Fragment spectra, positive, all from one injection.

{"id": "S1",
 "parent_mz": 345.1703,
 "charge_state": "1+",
 "ions": {"94.041": 19,"105.032": [31, "C7H5O+"],"107.096": 10,"113.094": [9, "C7H13O+"],"119.086": [9, "C9H11+"],"122.037": 12,"123.037": 9,"129.057": 9,"137.059": [100, "C8H9O2+"],"147.950": 10,"151.078": 17,"152.080": 9,"153.070": [9, "C12H9+ (loss of C8H16O5)"],"163.074": [74, "C10H11O2+ (loss of C10H14O3)"],"164.075": 18,"171.077": 9,"174.071": 9,"181.047": [13, "C9H9O4+ (loss of C11H16O)"],"182.050": 9,"185.114": 55,"221.113": 11,"302.077": 12,"309.183": 9,"311.187": 9,"314.132": 12,"320.120": 9,"327.159": [14, "C20H23O4+ (loss of H2O)"],"345.166": [11, "precursor"]}}
-> Ion formula C20H25O5+; adduct and structure open. Estimated probability 0.97. tR 175 s.
Structure candidates, most likely first: 3,4-Divanillyltetrahydrofuran, COc1cc(CC2COCC2Cc2ccc(O)c(OC)c2)ccc1O as [M+H]+ 0.13; Secoisolariciresinol, COc1cc(CC(CO)C(CO)Cc2ccc(O)c(OC)c2)ccc1O as [M+H-H2O]+ 0.13; something else 0.74

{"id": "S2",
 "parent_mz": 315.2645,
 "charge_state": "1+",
 "ions": {"105.034": [9, "C7H5O+"],"149.060": [18, "C9H9O2+ (loss of C8H26N2O)"],"150.063": 4,"212.200": [100, "C13H26NO+ (loss of C4H9NO2)"],"213.204": 17,"315.268": 3}}
-> Ion formula C17H35N2O3+; adduct and structure open. Estimated probability 0.99. tR 230 s.
Structure candidates for C17H34N2O3 [M+H]+, most likely first: 2-[3-(decanoylamino)propyl-dimethylazaniumyl]acetate, CCCCCCCCCC(=O)NCCC[N+](C)(C)CC(=O)[O-] 0.53; something else 0.47

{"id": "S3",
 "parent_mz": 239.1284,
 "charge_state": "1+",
 "ions": {"105.033": [56, "C7H5O+ (loss of C6H14O3)"],"106.037": 6,"163.076": [100, "C10H11O2+ (loss of C3H8O2)"],"164.079": 18}}
-> C13H19O4+; most likely C13H18O4 as [M+H]+. No structure assigned. Estimated probability 0.98. tR 234 s.
Structure candidates for C13H18O4 [M+H]+, most likely first: 1-(2-hydroxypropoxy)propan-2-yl benzoate, CC(O)COCC(C)OC(=O)c1ccccc1 0.30; 3-(3-hydroxypropoxy)propyl benzoate, O=C(OCCCOCCCO)c1ccccc1 0.12; 2-(2-hydroxypropoxy)propyl benzoate, CC(O)COC(C)COC(=O)c1ccccc1 0.06; 1-(1-hydroxypropan-2-yloxy)propan-2-yl benzoate, CC(CO)OCC(C)OC(=O)c1ccccc1 0.06; 2-(1-hydroxypropan-2-yloxy)propyl benzoate, CC(CO)OC(C)COC(=O)c1ccccc1 0.03; something else 0.43

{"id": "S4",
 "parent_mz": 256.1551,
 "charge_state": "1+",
 "ions": {"105.033": [42, "C7H5O+ (loss of C6H17NO3)"],"106.035": 5,"149.130": 4,"163.075": [100, "C10H11O2+ (loss of C3H11NO2)"],"164.077": 12,"221.173": 4,"239.131": 4}}
-> C13H22NO4+; most likely C13H18O4 as [M+NH4]+. No structure assigned. Likely class: Benzene and substituted derivatives. Estimated probability 0.95. tR 236 s.
Structure candidates for C13H18O4 [M+NH4]+, most likely first: 1-(2-hydroxypropoxy)propan-2-yl benzoate, CC(O)COCC(C)OC(=O)c1ccccc1 0.28; 1-(1-hydroxypropan-2-yloxy)propan-2-yl benzoate, CC(CO)OCC(C)OC(=O)c1ccccc1 0.09; 2-(2-hydroxypropoxy)propyl benzoate, CC(O)COC(C)COC(=O)c1ccccc1 0.07; 2-(1-hydroxypropan-2-yloxy)propyl benzoate, CC(CO)OC(C)COC(=O)c1ccccc1 0.03; something else 0.53

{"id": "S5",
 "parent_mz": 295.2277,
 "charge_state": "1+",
 "ions": {"95.051": 10,"107.085": [10, "C8H11+ (loss of C10H20O3)"],"117.070": [10, "C9H9+ (loss of C9H22O3)"],"125.091": 8,"133.099": [13, "C10H13+ (loss of C8H18O3)"],"135.118": 11,"137.129": 9,"147.118": [9, "C11H15+ (loss of C7H16O3)"],"151.111": [33, "C10H15O+ (loss of C8H16O2)"],"153.088": 11,"159.116": [7, "C12H15+ (loss of C6H16O3)"],"161.133": [9, "C12H17+ (loss of C6H14O3)"],"169.157": [7, "C11H21O+ (loss of C7H10O2)"],"177.128": [10, "C12H17O+ (loss of C6H14O2)"],"179.108": 8,"182.045": 7,"185.127": 7,"208.178": 7,"217.200": 8,"228.841": 7,"231.213": 22,"235.169": [7, "C15H23O2+ (loss of C3H8O)"],"241.196": [9, "C18H25+ (loss of 3 H2O)"],"249.224": 7,"250.222": 12,"259.198": 8,"277.214": [100, "C18H29O2+ (loss of H2O)"],"278.222": 43}}
-> Ion formula C18H31O3+; adduct and structure open. Estimated probability 0.99. tR 371 s.

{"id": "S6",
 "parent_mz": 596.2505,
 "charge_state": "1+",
 "ions": {"105.034": [49, "C7H5O+"],"106.037": 7,"149.060": [47, "C9H9O2+"],"150.062": 14,"163.075": [100, "C10H11O2+"],"164.078": 15,"193.085": [55, "C11H13O3+"],"194.091": 7,"221.118": 21,"243.148": 5,"341.101": [41, "C19H17O6+"],"342.105": 11,"369.131": [6, "C21H21O6+"],"370.142": 3,"399.140": [7, "C22H23O7+ (loss of C10H15NO3)"],"400.145": 4,"415.259": [4, "C29H35O2+ (loss of C3H3NO8)"],"579.234": 4,"594.419": 5}}
-> Ion formula C32H38NO10+; adduct and structure open. Estimated probability 0.93. tR 389 s.

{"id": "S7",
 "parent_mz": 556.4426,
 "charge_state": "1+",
 "ions": {"117.094": 11,"133.085": [26, "C6H13O3+"],"134.089": 10,"151.108": 7,"169.196": [7, "C12H25+"],"177.113": 21,"221.136": [9, "C10H21O5+"],"237.148": [8, "C14H21O3+"],"257.245": [20, "C16H33O2+"],"261.105": 8,"265.160": 7,"285.165": 7,"301.270": [19, "C18H37O3+"],"315.289": 11,"327.210": 7,"371.223": [15, "C16H35O9+ (loss of C12H27N)"],"372.237": 11,"433.345": 10,"436.783": 9,"450.275": 14,"474.336": 9,"481.327": 7,"539.415": [83, "C28H59O9+ (loss of NH3)"],"540.416": 43,"541.415": 13,"553.428": 9,"554.444": 11,"556.439": [100, "precursor"]}}
-> Ion formula C28H62NO9+; adduct and structure open. Estimated probability 1.00. tR 398 s.

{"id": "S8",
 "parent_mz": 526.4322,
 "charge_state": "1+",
 "ions": {"127.149": [4, "C9H19+"],"133.086": 28,"161.113": 5,"177.110": 13,"203.054": 4,"221.140": 8,"227.240": 6,"265.168": 9,"266.174": 4,"271.267": 12,"272.197": 4,"309.185": 4,"315.291": 12,"323.694": 5,"327.202": [51, "C14H31O8+ (loss of C13H29N)"],"328.205": 9,"328.315": 5,"431.294": 5,"439.268": 6,"465.375": [6, "C25H53O7+ (loss of C2H7NO)"],"506.498": 5,"507.376": 8,"508.868": 4,"509.403": [100, "C27H57O8+ (loss of NH3)"],"510.411": 36,"511.415": 12,"524.432": 6,"526.429": [66, "precursor"]}}
-> C27H60NO8+; most likely C27H56O8 as [M+NH4]+. No structure assigned. Estimated probability 0.92. tR 399 s.
Structure candidates for C27H56O8 [M+NH4]+, most likely first: CC(C)CCCCCCCCCCOCCOCCOCCOCCOCCOCCOCCO 0.15; CCCCCCCCCCCCCOCCOCCOCCOCCOCCOCCOCCO 0.13; something else 0.72

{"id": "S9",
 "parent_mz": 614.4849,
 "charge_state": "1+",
 "ions": {"121.045": 2,"133.087": [6, "C6H13O3+"],"173.090": 2,"177.116": 8,"210.116": 2,"227.232": 2,"265.169": 4,"271.261": [3, "C17H35O2+"],"283.172": [3, "C12H27O7+"],"309.191": [2, "C14H29O7+"],"311.255": [2, "C19H35O3+"],"315.285": [4, "C19H39O3+"],"316.314": 2,"325.203": 7,"326.203": 2,"327.201": [2, "C14H31O8+"],"328.206": 2,"353.213": 2,"376.777": 2,"397.249": 2,"415.252": [9, "C18H39O10+ (loss of C13H29N)"],"416.253": 4,"417.271": 2,"597.457": [42, "C31H65O10+ (loss of NH3)"],"598.461": 12,"599.465": 3,"611.385": 3,"614.483": [100, "precursor"]}}
-> C31H68NO10+; most likely C31H64O10 as [M+NH4]+. No structure assigned. Likely class: Organooxygen compounds. Estimated probability 0.93. tR 403 s.
Structure candidates for C31H64O10 [M+NH4]+, most likely first: CCCCCCCCCCCCCOCCOCCOCCOCCOCCOCCOCCOCCOCCO 0.30; CC(C)CCCCCCCCCCOCCOCCOCCOCCOCCOCCOCCOCCOCCO 0.07; CCCCCCCCCCC(C)COCCOCCOCCOCCOCCOCCOCCOCCOCCO 0.06; something else 0.57

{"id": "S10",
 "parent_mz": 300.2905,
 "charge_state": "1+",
 "ions": {"95.086": [3, "C7H11+"],"97.102": [4, "C7H13+"],"108.088": 4,"109.102": [5, "C8H13+ (loss of C10H25NO2)"],"111.115": [3, "C8H15+ (loss of C10H23NO2)"],"123.114": 5,"135.032": 3,"137.129": 4,"139.146": [4, "C10H19+ (loss of C8H19NO2)"],"145.088": 14,"153.129": 4,"165.163": 4,"180.111": 4,"203.182": 4,"221.227": [6, "C16H29+ (loss of C2H9NO2)"],"239.236": [5, "C16H31O+ (loss of C2H7NO)"],"240.240": 6,"245.231": 4,"257.153": 4,"257.195": 4,"263.235": 6,"263.731": 4,"282.275": [14, "C18H36NO+ (loss of H2O)"],"283.191": 4,"283.263": [38, "C18H35O2+ (loss of NH3)"],"284.265": 6,"297.690": 4,"300.289": [100, "precursor"]}}
-> Ion formula C18H38NO2+; adduct and structure open. Estimated probability 1.00. tR 405 s.
Structure candidates for C18H37NO2 [M+H]+, most likely first: Palmitoylethanolamide, CCCCCCCCCCCCCCCC(=O)NCCO 0.24; something else 0.76

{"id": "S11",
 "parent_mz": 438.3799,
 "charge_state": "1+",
 "ions": {"113.134": 4,"127.150": 3,"133.085": 27,"151.094": [7, "C6H15O4+"],"177.112": 11,"183.211": [5, "C13H27+"],"195.123": [11, "C8H19O5+"],"227.235": [6, "C15H31O+"],"239.149": [100, "C10H23O6+ (loss of C13H29N)"],"240.150": 19,"271.261": 4,"355.276": 4,"378.322": 3,"421.351": [97, "C23H49O6+ (loss of NH3)"],"422.352": 26,"423.354": 7,"436.332": 5,"438.376": [7, "precursor"]}}
-> C23H52NO6+; most likely C23H48O6 as [M+NH4]+. No structure assigned. Estimated probability 0.94. tR 408 s.
Structure candidates for C23H48O6 [M+NH4]+, most likely first: 2-[2-[2-[2-(2-tridecoxyethoxy)ethoxy]ethoxy]ethoxy]ethanol, CCCCCCCCCCCCCOCCOCCOCCOCCOCCO 0.37; CCCCCCCCCCC(C)COCCOCCOCCOCCOCCO (in silico) 0.03; something else 0.60

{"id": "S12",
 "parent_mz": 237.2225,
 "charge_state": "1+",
 "ions": {"91.052": [7, "C7H7+ (loss of C9H22O)"],"95.087": [12, "C7H11+ (loss of C9H18O)"],"96.085": 6,"97.065": [12, "C6H9O+ (loss of C10H20)"],"97.101": [10, "C7H13+ (loss of C9H16O)"],"98.112": 7,"104.940": 6,"109.101": [17, "C8H13+ (loss of C8H16O)"],"111.082": [6, "C7H11O+ (loss of C9H18)"],"113.092": 19,"113.107": 7,"121.102": [22, "C9H13+ (loss of C7H16O)"],"123.117": [9, "C9H15+ (loss of C7H14O)"],"127.133": 6,"133.100": 7,"135.115": [30, "C10H15+ (loss of C6H14O)"],"137.139": 11,"138.134": 7,"149.132": [17, "C11H17+ (loss of C5H12O)"],"163.080": 9,"163.148": [20, "C12H19+ (loss of C4H10O)"],"165.163": [9, "C12H21+ (loss of C4H8O)"],"167.141": [10, "C11H19O+ (loss of C5H10)"],"168.142": 6,"177.164": [11, "C13H21+ (loss of C3H8O)"],"219.210": [100, "C16H27+ (loss of H2O)"],"220.213": 8,"237.220": [94, "precursor"]}}
-> Ion formula C16H29O+; adduct and structure open. Estimated probability 0.99. tR 429 s.
Structure candidates for C16H28O [M+H]+, most likely first: Ambroxide, CC1(C)CCCC2(C)C1CCC1(C)OCCC12 0.06; something else 0.94

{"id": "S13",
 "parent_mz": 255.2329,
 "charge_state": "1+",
 "ions": {"91.056": 12,"95.086": [11, "C7H11+ (loss of C9H20O2)"],"97.065": [17, "C6H9O+ (loss of C10H22O)"],"97.101": [14, "C7H13+ (loss of C9H18O2)"],"101.094": [12, "C6H13O+ (loss of C10H18O)"],"107.086": [16, "C8H11+ (loss of C8H20O2)"],"109.102": [17, "C8H13+ (loss of C8H18O2)"],"111.080": [17, "C7H11O+ (loss of C9H20O)"],"111.115": [17, "C8H15+ (loss of C8H16O2)"],"115.113": [14, "C7H15O+ (loss of C9H16O)"],"121.101": [14, "C9H13+ (loss of C7H18O2)"],"123.116": [20, "C9H15+ (loss of C7H16O2)"],"125.095": [30, "C8H13O+ (loss of C8H18O)"],"135.118": 54,"137.132": [12, "C10H17+ (loss of C6H14O2)"],"139.113": 28,"149.134": 24,"153.128": [24, "C10H17O+ (loss of C6H14O)"],"157.125": 10,"163.148": 33,"167.145": 23,"177.161": [24, "C13H21+ (loss of C3H10O2)"],"181.158": [27, "C12H21O+ (loss of C4H10O)"],"195.177": 18,"219.209": [100, "C16H27+ (loss of 2 H2O)"],"220.215": 12,"237.220": [39, "C16H29O+ (loss of H2O)"],"238.242": 11}}
-> Ion formula C16H31O2+; adduct and structure open. Estimated probability 1.00. tR 430 s.

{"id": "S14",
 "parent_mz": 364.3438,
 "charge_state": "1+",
 "ions": {"105.073": 3,"107.072": 10,"111.118": [4, "C8H15+"],"113.129": 6,"117.087": 4,"127.145": 5,"131.069": [4, "C6H11O3+"],"133.086": 25,"137.131": 3,"139.150": 3,"141.161": 5,"142.165": 4,"151.097": [100, "C6H15O4+"],"152.100": 9,"163.078": 4,"215.161": 3,"241.253": 3,"244.187": 4,"283.188": 3,"284.132": 3,"285.280": [8, "C18H37O2+ (loss of C2H9NO2)"],"289.168": 4,"327.299": 3,"338.217": 3,"347.258": 4,"347.313": [64, "C20H43O4+ (loss of NH3)"],"348.319": 19,"349.323": 7}}
-> C20H46NO4+; most likely C20H42O4 as [M+NH4]+. No structure assigned. Estimated probability 0.94. tR 444 s.
Structure candidates for C20H42O4 [M+NH4]+, most likely first: 2-[2-(2-tetradecoxyethoxy)ethoxy]ethanol, CCCCCCCCCCCCCCOCCOCCOCCO 0.48; something else 0.52

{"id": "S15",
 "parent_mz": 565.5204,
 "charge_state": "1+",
 "ions": {"115.076": [5, "C6H11O2+"],"121.100": [6, "C9H13+"],"135.117": [7, "C10H15+"],"136.120": 4,"149.134": 4,"153.128": [5, "C10H17O+"],"157.124": 5,"163.149": [6, "C12H19+"],"167.142": [6, "C11H19O+"],"171.138": [6, "C10H19O2+"],"181.157": [4, "C12H21O+"],"185.151": [6, "C11H21O2+"],"199.170": [6, "C12H23O2+"],"213.184": [12, "C13H25O2+"],"227.198": [7, "C14H27O2+"],"228.204": 5,"247.243": [25, "C18H31+"],"248.247": 5,"265.252": [100, "C18H33O+"],"266.254": 24,"267.258": 5,"283.263": [67, "C18H35O2+"],"284.267": 17,"309.279": [6, "C20H37O2+"],"529.494": [13, "C36H65O2+ (loss of 2 H2O)"],"530.495": 7,"547.503": [9, "C36H67O3+ (loss of H2O)"],"548.504": 6}}
-> Ion formula C36H69O4+; adduct and structure open. Estimated probability 1.00. tR 467 s.

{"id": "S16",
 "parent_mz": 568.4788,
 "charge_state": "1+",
 "ions": {"133.085": 12,"141.112": 3,"151.072": 3,"177.111": 18,"207.135": 3,"210.119": 3,"221.137": 7,"225.253": 4,"263.199": 4,"293.206": 3,"309.191": [4, "C14H29O7+"],"313.309": 8,"315.296": 3,"327.202": [23, "C14H31O8+"],"329.205": 3,"329.241": 3,"337.194": 3,"357.338": 11,"507.421": [4, "C28H59O7+ (loss of C2H7NO)"],"523.418": 3,"550.294": 3,"550.448": 3,"551.452": [100, "C30H63O8+ (loss of NH3)"],"552.453": 39,"553.458": 20,"565.366": 4,"565.491": 3,"568.478": [89, "precursor"]}}
-> C30H66NO8+; most likely C30H62O8 as [M+NH4]+. No structure assigned. Likely class: Organooxygen compounds. Estimated probability 0.94. tR 479 s.
Structure candidates for C30H62O8 [M+NH4]+, most likely first: CCCCCCCCCCCCCCCCOCCOCCOCCOCCOCCOCCOCCO 0.52; CCCCCCCCC(CCCCCC)COCCOCCOCCOCCOCCOCCOCCO 0.04; something else 0.44

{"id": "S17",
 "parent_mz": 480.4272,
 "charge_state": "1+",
 "ions": {"133.086": 18,"177.112": 9,"195.125": 3,"221.141": 3,"239.149": [21, "C10H23O6+"],"269.280": 3,"313.308": 7,"357.333": 4,"463.400": [100, "C26H55O6+ (loss of NH3)"],"464.402": 27,"465.404": 6,"480.426": [6, "precursor"]}}
-> C26H58NO6+; most likely C26H54O6 as [M+NH4]+. No structure assigned. Estimated probability 0.96. tR 482 s.
Structure candidates for C26H54O6 [M+NH4]+, most likely first: 2-[2-[2-[2-(2-hexadecoxyethoxy)ethoxy]ethoxy]ethoxy]ethanol, CCCCCCCCCCCCCCCCOCCOCCOCCOCCOCCO 0.46; something else 0.54

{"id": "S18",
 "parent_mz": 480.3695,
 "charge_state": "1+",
 "ions": {"105.034": [26, "C7H5O+"],"141.113": 10,"149.060": [91, "C9H9O2+"],"150.063": 14,"163.076": [55, "C10H11O2+"],"164.078": 7,"165.170": 3,"205.934": 3,"228.182": 3,"283.262": [70, "C18H35O2+ (loss of C10H15NO3)"],"284.264": 11,"285.272": 6,"297.277": [100, "C19H37O2+ (loss of C9H13NO3)"],"298.281": 19,"441.295": 3,"463.392": 3,"465.397": 3,"477.305": 3}}
-> C28H50NO5+; most likely C28H46O5 as [M+NH4]+. No structure assigned. Estimated probability 0.95. tR 541 s.

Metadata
Sample origin: Homo sapiens
Mass spectrometer: maXis
Study design: Skin swabs from two human subjects were collected over a grid of body sites and time points to map molecules across the skin surface. Beauty products, chemical standards, cosmetic ingredients, human cells and microbe extracts were run as references for molecular networking.
Preparation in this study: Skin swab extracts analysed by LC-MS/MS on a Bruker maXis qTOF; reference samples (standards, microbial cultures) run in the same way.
Material: skin swab
Study: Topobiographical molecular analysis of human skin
